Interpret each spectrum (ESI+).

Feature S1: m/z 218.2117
strong (>30%): 218.2117 [C12H28NO2+ (precursor)]
medium (5-30%): 71.0496 [C4H7O+] 82.9450 88.0758 [C4H10NO+] 106.0861 [C4H12NO2+]
weak (<5%): 66.0247 79.0272 81.0701 [C6H9+] 167.9060 174.0847 200.0709
Best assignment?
Ion formula C12H28NO2+; adduct and structure open. tR 188 s.
Chance of each structure for C12H24O2 [M+NH4]+: 0.30 Dodecanoic acid, CCCCCCCCCCCC(=O)O; 0.09 Methyl undecanoate, CCCCCCCCCCC(=O)OC; 0.61 not listed

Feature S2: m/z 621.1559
strong (>30%): 311.0811
medium (5-30%): 108.0445 [C6H6NO+] 156.0115 [C6H6NO2S+] 156.0770 [C6H10N3O2+] 218.0229 312.0844
weak (<5%): 245.1033
Identity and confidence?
Ion formula C24H29N8O8S2+; adduct and structure open. Likely class: Benzene and substituted derivatives. tR 192 s.

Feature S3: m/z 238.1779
strong (>30%): 238.1781 [C12H25NNaO2+ (precursor)]
medium (5-30%): 54.0284 62.9134 89.0598 91.0390 102.0599 114.1237 123.0804 [C8H11O+] 147.0683 163.0754
Which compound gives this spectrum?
Ion formula C12H25NNaO2+; adduct and structure open. Another ion of the same compound would help confirm this. tR 205 s.

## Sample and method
Species: Homo sapiens
Acquired on: Q Exactive
Material: human milk
MassIVE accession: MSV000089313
